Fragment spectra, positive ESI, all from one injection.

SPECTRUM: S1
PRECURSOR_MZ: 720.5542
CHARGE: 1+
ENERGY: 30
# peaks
580.5378 0.091
579.5343 1.000 C37H71O4+ (C2H8NO4P lost)
450.0073 0.033
396.7838 0.031
239.2360 0.038
109.1008 0.049 C8H13+
97.1011 0.059 C7H13+
95.0858 0.084 C7H11+
85.1012 0.052 C6H13+
81.0699 0.042 C6H9+
$$$$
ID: phosphatidylethanolamine; PE 34:0; C39H78NO8P; [M+H]+. RT = 948 s

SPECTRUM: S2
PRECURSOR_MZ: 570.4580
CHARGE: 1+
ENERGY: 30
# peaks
380.4630 0.158
349.8127 0.172
213.9141 0.153
177.1121 0.226 C8H17O4+
133.0856 0.877 C6H13O3+
89.0597 1.000 C4H9O2+
$$$$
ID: Ion C29H64NO9+, likely [M+NH4]+ of C29H60O9; structure open. Class: Organooxygen compounds. RT = 940 s.
Ranked candidates for C29H60O9 [M+NH4]+: CCCCCCCCCCCC(C)OCCOCCOCCOCCOCCOCCOCCOCCO, p=0.26 | CCCCCCCCCCCCCOCCOCCOCCOCCOCCOCCOCCOCCO, p=0.14 | CCCCCCCCCCC(CC)OCCOCCOCCOCCOCCOCCOCCOCCO (in silico), p=0.04 | CCCCCCC(CCCCCC)OCCOCCOCCOCCOCCOCCOCCOCCO (in silico), p=0.03 | none of these, p=0.53

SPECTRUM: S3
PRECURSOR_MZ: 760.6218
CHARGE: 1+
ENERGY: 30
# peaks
185.0775 0.028
184.0733 1.000 C5H15NO4P+
86.0965 0.026
$$$$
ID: Lipid: PC O-35:1 (C43H86NO7P, [M+H]+). RT = 941 s

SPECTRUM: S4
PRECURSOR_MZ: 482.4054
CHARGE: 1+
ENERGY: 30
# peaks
283.1749 0.490 C12H27O7+ (C13H29N lost)
177.1124 0.261
133.0854 1.000
105.8577 0.165
89.0596 0.776
88.1122 0.209
76.1101 0.174
$$$$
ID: Ion formula C25H56NO7+; adduct and structure open. RT = 940 s

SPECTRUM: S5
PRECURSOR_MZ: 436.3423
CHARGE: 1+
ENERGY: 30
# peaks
167.0337 0.233 C8H7O4+
149.0232 1.000 C8H5O3+
113.0594 0.024
99.0440 0.036
97.0643 0.029
88.1119 0.034
74.0964 0.050
71.0854 0.160 C5H11+
59.0604 0.050
57.0699 0.084 C4H9+
$$$$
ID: Ion C26H46NO4+, likely [M+NH4]+ of C26H42O4; structure open. Class: Benzene and substituted derivatives. RT = 941 s

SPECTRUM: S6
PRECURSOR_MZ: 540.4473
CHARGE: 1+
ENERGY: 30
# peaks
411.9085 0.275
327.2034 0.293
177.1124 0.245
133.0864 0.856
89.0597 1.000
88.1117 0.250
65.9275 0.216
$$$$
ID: Ion formula C28H62NO8+; adduct and structure open. Class: Organooxygen compounds. RT = 946 s

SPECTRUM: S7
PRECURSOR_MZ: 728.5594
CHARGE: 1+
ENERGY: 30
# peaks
404.2921 0.049 C21H43NO4P+
392.2935 0.234 C27H38NO+
337.2736 1.000 C21H37O3+
325.2741 0.244 C20H37O3+
307.3000 0.050 C21H39O+
294.3168 0.066
123.1160 0.058 C9H15+
109.1013 0.075 C8H13+
95.0855 0.113 C7H11+
81.0699 0.092 C6H9+
$$$$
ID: Ion formula C41H79NO7P+; adduct and structure open. Class: Glycerophospholipids. RT = 942 s

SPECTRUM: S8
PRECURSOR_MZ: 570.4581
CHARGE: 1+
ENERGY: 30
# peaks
463.7898 0.173
371.2235 0.309
177.1126 0.229 C8H17O4+
133.0856 1.000 C6H13O3+
130.1272 0.145
89.0596 0.948 C4H9O2+
$$$$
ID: Ion C29H64NO9+, likely [M+NH4]+ of C29H60O9; structure open. Class: Organooxygen compounds. RT = 946 s.
Ranked candidates for C29H60O9 [M+NH4]+: CCCCCCCCCCCC(C)OCCOCCOCCOCCOCCOCCOCCOCCO, p=0.26 | CCCCCCCCCCCCCOCCOCCOCCOCCOCCOCCOCCOCCO, p=0.14 | CCCCCCCCCCC(CC)OCCOCCOCCOCCOCCOCCOCCOCCO (in silico), p=0.04 | CCCCCCC(CCCCCC)OCCOCCOCCOCCOCCOCCOCCOCCO (in silico), p=0.03 | none of these, p=0.53

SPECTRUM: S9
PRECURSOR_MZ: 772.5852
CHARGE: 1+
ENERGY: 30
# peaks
632.5698 0.100
631.5660 1.000 C41H75O4+ (C2H8NO4P lost)
293.2851 0.053
184.0731 0.132 C5H15NO4P+
111.1168 0.045 C8H15+
109.1011 0.076 C8H13+
97.1010 0.068 C7H13+
95.0854 0.114 C7H11+
83.0856 0.045 C6H11+
81.0699 0.054 C6H9+
$$$$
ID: Ion formula C43H83NO8P+; adduct and structure open. RT = 944 s

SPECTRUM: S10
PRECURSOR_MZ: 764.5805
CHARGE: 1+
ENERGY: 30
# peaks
445.3319 0.513 C31H43NO+•
184.0738 0.208
159.1016 0.190 C8H15O3+
145.1012 0.180 C11H13+
131.0860 0.197 C10H11+
119.0857 0.148 C9H11+
117.0699 0.151 C9H9+
102.1275 1.000
91.0543 0.157 C7H7+
85.0649 0.201 C5H9O+
$$$$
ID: Ion formula C48H78NO6+; adduct and structure open. Class: Glycerolipids. RT = 945 s

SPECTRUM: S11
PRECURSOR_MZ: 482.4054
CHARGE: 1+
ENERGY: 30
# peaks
283.1747 0.425 C12H27O7+ (C13H29N lost)
177.1122 0.309
133.0863 0.814
89.0596 1.000
$$$$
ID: Ion C25H56NO7+, likely [M+NH4]+ of C25H52O7; structure open. Class: Organooxygen compounds. RT = 946 s.
Ranked candidates for C25H52O7 [M+NH4]+: CCCCCCCCCCCCCOCCOCCOCCOCCOCCOCCO, p=0.28 | CCCCCCCCCCCC(C)OCCOCCOCCOCCOCCOCCO (in silico), p=0.06 | none of these, p=0.66

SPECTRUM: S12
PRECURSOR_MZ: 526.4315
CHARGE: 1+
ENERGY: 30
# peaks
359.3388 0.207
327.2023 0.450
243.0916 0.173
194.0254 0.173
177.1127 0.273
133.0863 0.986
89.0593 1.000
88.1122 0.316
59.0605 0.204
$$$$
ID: Ion formula C27H60NO8+; adduct and structure open. Class: Organooxygen compounds. RT = 952 s

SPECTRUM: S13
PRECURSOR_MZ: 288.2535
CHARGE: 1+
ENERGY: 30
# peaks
288.2541 0.219 C16H34NO3+ (precursor)
227.2014 0.223
153.8833 0.127
106.0859 1.000 C4H12NO2+ (C12H22O lost)
88.0757 0.497 C4H10NO+
$$$$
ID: Lauryl diethanolamide, CCCCCCCCCCCC(=O)N(CCO)CCO or a close isomer (C16H33NO3, [M+H]+). Class: Fatty Acyls. RT = 946 s.
Ranked candidates for C16H33NO3 [M+H]+: Lauryl diethanolamide, CCCCCCCCCCCC(=O)N(CCO)CCO, p=0.16 | none of these, p=0.84

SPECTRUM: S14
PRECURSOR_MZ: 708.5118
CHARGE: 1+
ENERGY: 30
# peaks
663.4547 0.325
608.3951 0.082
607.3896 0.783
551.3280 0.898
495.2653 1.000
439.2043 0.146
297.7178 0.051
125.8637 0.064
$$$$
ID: No confident match or formula. RT = 944 s

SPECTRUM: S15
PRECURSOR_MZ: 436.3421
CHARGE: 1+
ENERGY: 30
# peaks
167.0338 0.241 C8H7O4+
149.0232 1.000 C8H5O3+
113.0595 0.027
99.0437 0.056 C5H7O2+
97.0647 0.057 C6H9O+
88.1118 0.031
74.0964 0.031
71.0854 0.169 C5H11+
59.0602 0.063
57.0698 0.086 C4H9+
$$$$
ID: Ion C26H46NO4+, likely [M+NH4]+ of C26H42O4; structure open. Class: Benzene and substituted derivatives. RT = 947 s

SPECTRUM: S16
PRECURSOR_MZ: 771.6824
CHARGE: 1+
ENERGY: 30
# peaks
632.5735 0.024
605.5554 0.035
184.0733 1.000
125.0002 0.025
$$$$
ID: Unassigned. RT = 940 s

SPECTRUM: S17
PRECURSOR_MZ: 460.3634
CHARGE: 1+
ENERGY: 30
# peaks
383.3156 0.553 C23H43O4+ (C2H7NO2 lost)
302.1580 0.262
235.9462 0.229
159.0657 1.000 C7H11O4+
119.0858 0.728 C9H11+
88.1120 0.327
73.1022 0.266
59.0603 0.379
$$$$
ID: Ion formula C25H50NO6+; adduct and structure open. RT = 949 s

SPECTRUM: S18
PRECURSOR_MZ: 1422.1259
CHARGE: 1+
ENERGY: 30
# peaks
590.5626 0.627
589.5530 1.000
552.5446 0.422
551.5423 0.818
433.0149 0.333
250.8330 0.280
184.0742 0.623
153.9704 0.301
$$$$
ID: No confident match or formula. RT = 949 s

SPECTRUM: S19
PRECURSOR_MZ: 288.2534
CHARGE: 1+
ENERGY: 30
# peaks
288.2552 0.195 C16H34NO3+ (precursor)
227.2018 0.250
203.7590 0.128
106.0860 1.000 C4H12NO2+ (C12H22O lost)
101.9989 0.134
88.8980 0.139
88.0760 0.425 C4H10NO+
$$$$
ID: Lauryl diethanolamide, CCCCCCCCCCCC(=O)N(CCO)CCO or a close isomer (C16H33NO3, [M+H]+). Class: Fatty Acyls. RT = 952 s.
Ranked candidates for C16H33NO3 [M+H]+: Lauryl diethanolamide, CCCCCCCCCCCC(=O)N(CCO)CCO, p=0.16 | none of these, p=0.84

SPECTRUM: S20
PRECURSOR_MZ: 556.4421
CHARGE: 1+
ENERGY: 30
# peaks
479.1319 0.238
353.7505 0.222
234.1371 0.221
177.1123 0.221 C8H17O4+
165.0733 0.247
133.0861 1.000 C6H13O3+
89.0598 0.917 C4H9O2+
88.1120 0.442
76.0392 0.213
$$$$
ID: Ion formula C28H62NO9+; adduct and structure open. RT = 945 s

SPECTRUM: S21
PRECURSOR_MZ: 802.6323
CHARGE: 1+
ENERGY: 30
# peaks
185.0769 0.024
184.0732 1.000 C5H15NO4P+
102.0550 0.039
$$$$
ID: phosphatidylcholine; PC 37:1; C45H88NO8P; [M+H]+. Sum composition; the individual chains are not resolved. RT = 943 s

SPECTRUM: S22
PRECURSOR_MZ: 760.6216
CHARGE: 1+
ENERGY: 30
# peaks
605.5551 0.065
184.0732 1.000 C5H15NO4P+
125.0001 0.024
89.0595 0.023
86.0964 0.025
$$$$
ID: Level 3: PC O-35:1 | C43H86NO7P | [M+H]+. RT = 947 s

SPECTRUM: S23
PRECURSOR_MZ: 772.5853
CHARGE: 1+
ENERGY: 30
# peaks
742.0406 0.046
633.5729 0.484
632.5740 0.208 C37H79NO4P+ (C6H4O4 lost)
605.5510 0.055 C39H73O4+ (C4H10NO4P lost)
185.0763 0.051
184.0733 1.000 C5H15NO4P+
167.9793 0.095
109.1016 0.053 C8H13+
97.1012 0.065 C7H13+
95.0857 0.105 C7H11+
$$$$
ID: Ion formula C43H83NO8P+; adduct and structure open. Class: Glycerophospholipids. RT = 946 s

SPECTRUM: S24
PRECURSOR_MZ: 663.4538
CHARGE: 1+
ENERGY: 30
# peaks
663.4591 0.034 C42H64O4P+ (precursor)
607.3915 0.210 C38H56O4P+ (C4H8 lost)
552.3347 0.064
551.3287 0.612 C34H48O4P+ (C8H16 lost)
496.2701 0.053
495.3594 0.027
495.2656 1.000 C30H40O4P+ (C12H24 lost)
439.2034 0.264 C26H32O4P+
383.1450 0.030
115.9745 0.021
$$$$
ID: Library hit: Tris(2,4-di-tert-butylphenyl)phosphate; C42H63O4P; [M+H]+; CC(C)(C)c1ccc(OP(=O)(Oc2ccc(C(C)(C)C)cc2C(C)(C)C)Oc2ccc(C(C)(C)C)cc2C(C)(C)C)c(C(C)(C)C)c1. No standard was run, so an isomer is possible. Compound class: Organic acids and derivatives / Organic phosphoric acids and derivatives. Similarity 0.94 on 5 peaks. RT = 941 s

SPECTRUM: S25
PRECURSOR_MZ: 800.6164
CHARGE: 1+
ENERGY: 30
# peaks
800.6165 0.021 C45H87NO8P+ (precursor)
740.6064 0.021
185.0771 0.050
184.0732 1.000 C5H15NO4P+
124.9999 0.021
$$$$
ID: Ion formula C45H87NO8P+; adduct and structure open. Class: Glycerophospholipids. RT = 945 s

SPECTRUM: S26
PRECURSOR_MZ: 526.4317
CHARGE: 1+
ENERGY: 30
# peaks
327.2027 0.205
177.1127 0.217
133.0855 1.000
115.0755 0.176 C6H11O2+
89.0595 0.920
68.0377 0.148
$$$$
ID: Ion C27H60NO8+, likely [M+NH4]+ of C27H56O8; structure open. Class: Organooxygen compounds. RT = 946 s.
Ranked candidates for C27H56O8 [M+NH4]+: CCCCCCCCCCCCCOCCOCCOCCOCCOCCOCCOCCO, p=0.19 | CCCCCCCCCCCC(C)OCCOCCOCCOCCOCCOCCOCCO (in silico), p=0.10 | none of these, p=0.71

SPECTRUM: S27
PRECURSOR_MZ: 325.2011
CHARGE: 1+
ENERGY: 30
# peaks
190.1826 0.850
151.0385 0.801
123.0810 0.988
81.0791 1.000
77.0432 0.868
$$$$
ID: Not annotated. RT = 951 s

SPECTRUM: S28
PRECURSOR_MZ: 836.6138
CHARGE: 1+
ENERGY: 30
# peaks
836.6154 0.259 C46H88NNaO8P+ (precursor)
777.5383 0.354 C43H79NaO8P+ (C3H9N lost)
653.5496 0.723 C43H73O4+ (C3H15NNaO4P lost)
631.5688 0.224 C44H73NO+•
575.9001 0.076
499.8290 0.071
184.0738 0.214
146.9815 1.000 C2H5NaO4P+
$$$$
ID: Lipid PC 38:2 (C46H88NO8P, [M+Na]+); chains and positions are not fixed. This ion alone may not settle the call. RT = 944 s

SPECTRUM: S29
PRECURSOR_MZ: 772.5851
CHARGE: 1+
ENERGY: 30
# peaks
632.5730 0.047 C37H79NO4P+ (C6H4O4 lost)
631.6876 0.033
631.5660 0.399 C41H75O4+ (C2H8NO4P lost)
293.2843 0.025
184.0732 1.000 C5H15NO4P+
135.1172 0.024
97.1014 0.034
95.0856 0.027
83.0855 0.029
81.0700 0.035
$$$$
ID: Ion formula C43H83NO8P+; adduct and structure open. Class: Glycerophospholipids. RT = 952 s

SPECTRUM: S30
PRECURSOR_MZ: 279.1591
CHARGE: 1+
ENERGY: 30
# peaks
181.1292 0.072
149.0231 1.000 C8H5O3+ (C8H18O lost)
110.9269 0.075
$$$$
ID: Ion formula C16H23O4+; adduct and structure open. Class: Benzene and substituted derivatives. RT = 949 s.
Ranked candidates for C16H22O4 [M+H]+: Diisobutyl phthalate, CC(C)COC(=O)c1ccccc1C(=O)OCC(C)C, p=0.26 | Dibutyl phthalate, CCCCOC(=O)c1ccccc1C(=O)OCCCC, p=0.06 | Octyl hydrogen phthalate, CCCCCCCCOC(=O)c1ccccc1C(=O)O, p=0.05 | none of these, p=0.63

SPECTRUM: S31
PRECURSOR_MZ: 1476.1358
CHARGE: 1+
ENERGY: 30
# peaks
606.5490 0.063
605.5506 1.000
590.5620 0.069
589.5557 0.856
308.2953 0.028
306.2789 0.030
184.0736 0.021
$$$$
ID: No annotation. RT = 947 s

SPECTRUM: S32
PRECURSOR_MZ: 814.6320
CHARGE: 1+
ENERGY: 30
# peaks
184.0734 1.000 C5H15NO4P+
86.0963 0.030
$$$$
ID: Ion C46H89NO8P+, likely [M+H]+ of C46H88NO8P; structure open. Class: Glycerophospholipids. RT = 945 s

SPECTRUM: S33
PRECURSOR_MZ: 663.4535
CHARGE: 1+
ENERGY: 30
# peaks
607.3908 0.235 C38H56O4P+ (C4H8 lost)
551.3282 0.524 C34H48O4P+ (C8H16 lost)
496.2672 0.068
495.3594 0.032
495.2656 1.000 C30H40O4P+ (C12H24 lost)
439.2032 0.272 C26H32O4P+
383.1433 0.042
$$$$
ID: Neutral formula C42H63O4P ([M+H]+); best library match Tris(2,4-di-tert-butylphenyl)phosphate, SMILES CC(C)(C)c1ccc(OP(=O)(Oc2ccc(C(C)(C)C)cc2C(C)(C)C)Oc2ccc(C(C)(C)C)cc2C(C)(C)C)c(C(C)(C)C)c1. No standard was run, so an isomer is possible. Class: Organic acids and derivatives / Organic phosphoric acids and derivatives. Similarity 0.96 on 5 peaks. RT = 947 s

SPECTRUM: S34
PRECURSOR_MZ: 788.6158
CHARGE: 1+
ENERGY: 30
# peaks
184.0732 1.000 C5H15NO4P+
86.0966 0.026
$$$$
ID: PC 36:1, C44H86NO8P, [M+H]+; phosphatidylcholine by its class-specific fragments. Only the total of carbons and double bonds is known. RT = 947 s

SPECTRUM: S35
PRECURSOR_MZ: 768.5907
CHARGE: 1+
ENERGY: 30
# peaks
628.5689 0.211
627.5715 1.000 C42H75O3+ (C2H8NO4P lost)
125.1327 0.106 C9H17+
111.1168 0.381 C8H15+
109.1010 0.117 C8H13+
97.1010 0.455 C7H13+
95.0853 0.090 C7H11+
83.0853 0.371 C6H11+
83.0803 0.074
81.0698 0.135 C6H9+
$$$$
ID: Ion formula C44H83NO7P+; adduct and structure open. RT = 941 s

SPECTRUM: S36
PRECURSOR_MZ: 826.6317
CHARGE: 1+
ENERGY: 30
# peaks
826.6322 0.028 C47H89NO8P+ (precursor)
184.0732 1.000 C5H15NO4P+
124.9999 0.025
$$$$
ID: Tentative composition C47H89NO8P+. RT = 949 s

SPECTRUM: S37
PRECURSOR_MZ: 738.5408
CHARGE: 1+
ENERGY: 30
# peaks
738.5416 0.525 C40H78NNaO7P+ (precursor)
695.4992 1.000 C38H73NaO7P+ (C2H5N lost)
681.7513 0.171
597.5186 0.179
575.5355 0.190 C36H72NaO3+ (C4H6NO4P lost)
441.2413 0.243
293.2834 0.346 C20H37O+
164.0083 0.788 C2H8NNaO4P+
120.9664 0.585
95.0859 0.208 C7H11+
$$$$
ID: Ion C40H78NNaO7P+, likely [M+Na]+ of C40H78NO7P; structure open. Class: Glycerophospholipids. RT = 952 s

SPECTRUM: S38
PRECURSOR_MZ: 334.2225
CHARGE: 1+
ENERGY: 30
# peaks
131.0705 0.386 C6H11O3+
113.0599 0.608 C6H9O2+
101.0598 0.690 C5H9O2+
97.0648 1.000 C6H9O+
69.0696 0.376 C5H9+
$$$$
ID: Ion formula C16H32NO6+; adduct and structure open. RT = 950 s

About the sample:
Organism: Caenorhabditis elegans
Acquired on: Thermo Orbitrap ID-X Tribrid
Study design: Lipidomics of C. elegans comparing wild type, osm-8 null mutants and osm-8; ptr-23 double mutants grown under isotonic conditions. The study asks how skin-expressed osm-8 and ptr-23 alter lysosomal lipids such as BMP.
Medium: NGM plates with OP50, 51 mM NaCl
Genotype: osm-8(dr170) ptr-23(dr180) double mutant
Method: positive mode lipidomics, C18
Material: whole worms (day 1 adults)
Time: day 1 adult
Dataset: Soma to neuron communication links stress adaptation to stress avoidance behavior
